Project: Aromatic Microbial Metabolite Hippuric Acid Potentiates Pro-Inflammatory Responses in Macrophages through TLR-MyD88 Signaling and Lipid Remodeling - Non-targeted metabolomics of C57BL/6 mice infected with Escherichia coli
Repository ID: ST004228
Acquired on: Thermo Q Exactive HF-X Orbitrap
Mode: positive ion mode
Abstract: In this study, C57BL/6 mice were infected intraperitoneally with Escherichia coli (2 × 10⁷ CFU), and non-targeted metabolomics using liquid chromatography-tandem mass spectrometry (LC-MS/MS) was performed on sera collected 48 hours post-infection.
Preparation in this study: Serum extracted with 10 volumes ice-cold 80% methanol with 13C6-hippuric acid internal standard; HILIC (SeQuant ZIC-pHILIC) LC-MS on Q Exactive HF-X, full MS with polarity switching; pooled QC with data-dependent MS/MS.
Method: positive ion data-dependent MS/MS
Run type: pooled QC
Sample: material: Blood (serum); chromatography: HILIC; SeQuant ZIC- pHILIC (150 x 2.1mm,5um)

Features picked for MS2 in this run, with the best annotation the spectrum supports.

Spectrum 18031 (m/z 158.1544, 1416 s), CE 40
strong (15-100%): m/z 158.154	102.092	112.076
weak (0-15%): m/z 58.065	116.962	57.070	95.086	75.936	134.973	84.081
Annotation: Ion formula C9H20NO+; adduct and structure open.

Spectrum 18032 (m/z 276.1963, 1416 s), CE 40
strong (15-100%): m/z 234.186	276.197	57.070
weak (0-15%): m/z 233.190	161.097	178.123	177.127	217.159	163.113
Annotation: Ion formula C17H26NO2+; adduct and structure open.
Chance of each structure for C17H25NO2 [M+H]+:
- CC(C)(C)c1cc(C2CC(=O)N2)cc(C(C)(C)C)c1O (in silico): 0.10
- 3-(3,5-ditert-butyl-2-hydroxyphenyl)prop-2-enamide, CC(C)(C)c1cc(C=CC(N)=O)c(O)c(C(C)(C)C)c1: 0.03
- not listed: 0.87

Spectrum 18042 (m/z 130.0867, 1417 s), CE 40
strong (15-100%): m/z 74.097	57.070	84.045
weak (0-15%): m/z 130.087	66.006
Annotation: Ion C6H12NO2+, likely [M+H]+ of C6H11NO2; structure open.
Chance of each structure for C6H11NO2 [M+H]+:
- Pipecolic acid, O=C(O)C1CCCCN1: 0.38
- N-(2-methylpropyl)-2-oxoacetamide, CC(C)CNC(=O)C=O: 0.04
- not listed: 0.58

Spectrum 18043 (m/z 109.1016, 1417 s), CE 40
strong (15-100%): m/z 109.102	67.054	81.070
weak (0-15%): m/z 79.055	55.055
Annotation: Ion formula C8H13+; adduct and structure open.

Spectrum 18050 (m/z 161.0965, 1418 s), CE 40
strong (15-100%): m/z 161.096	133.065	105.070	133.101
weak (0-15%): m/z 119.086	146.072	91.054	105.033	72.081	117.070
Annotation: Ion formula C11H13O+; adduct and structure open.

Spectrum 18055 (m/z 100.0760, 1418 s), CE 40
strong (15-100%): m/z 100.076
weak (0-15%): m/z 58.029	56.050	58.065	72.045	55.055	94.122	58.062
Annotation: Ion formula C5H10NO+; adduct and structure open.

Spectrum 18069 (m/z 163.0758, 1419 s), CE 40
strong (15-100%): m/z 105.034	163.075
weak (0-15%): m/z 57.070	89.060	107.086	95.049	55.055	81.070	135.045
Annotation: Ion formula C10H11O2+; adduct and structure open.
Chance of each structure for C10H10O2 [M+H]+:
- Allyl benzoate, C=CCOC(=O)c1ccccc1: 0.20
- Benzoylacetone, CC(=O)CC(=O)c1ccccc1: 0.10
- cyclopropyl benzoate, O=C(OC1CC1)c1ccccc1: 0.06
- not listed: 0.64

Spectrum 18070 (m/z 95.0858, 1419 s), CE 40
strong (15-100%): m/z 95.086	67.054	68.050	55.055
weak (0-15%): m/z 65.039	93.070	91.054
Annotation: Ion formula C7H11+; adduct and structure open.

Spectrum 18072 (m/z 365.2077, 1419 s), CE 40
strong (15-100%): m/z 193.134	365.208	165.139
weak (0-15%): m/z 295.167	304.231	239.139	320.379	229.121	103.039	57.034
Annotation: Formula only (level 4): C19H28N2O5, [M+H]+.

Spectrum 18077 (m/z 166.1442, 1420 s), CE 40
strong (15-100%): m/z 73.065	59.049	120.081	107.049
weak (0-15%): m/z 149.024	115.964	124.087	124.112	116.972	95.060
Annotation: Ion C7H20NO3+, likely [M+NH4]+ of C7H16O3; structure open.
Chance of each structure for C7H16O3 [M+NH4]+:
- 1-(1-methoxypropan-2-yloxy)propan-2-ol, COCC(C)OCC(C)O: 0.13
- 1-(2-methoxypropoxy)propan-2-ol, COC(C)COCC(C)O: 0.04
- 2-(1-methoxypropan-2-yloxy)propan-1-ol, COCC(C)OC(C)CO: 0.04
- 1-ethoxy-2-(2-methoxyethoxy)ethane, CCOCCOCCOC: 0.03
- not listed: 0.76

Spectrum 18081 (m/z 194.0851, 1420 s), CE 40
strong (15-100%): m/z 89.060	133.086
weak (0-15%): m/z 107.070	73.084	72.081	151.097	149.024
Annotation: Best ion formula, uncertain: C7H16NO3S+.

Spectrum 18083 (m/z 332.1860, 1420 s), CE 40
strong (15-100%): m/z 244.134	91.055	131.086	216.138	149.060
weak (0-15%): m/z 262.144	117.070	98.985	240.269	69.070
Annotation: Ion formula C19H26NO4+; adduct and structure open.
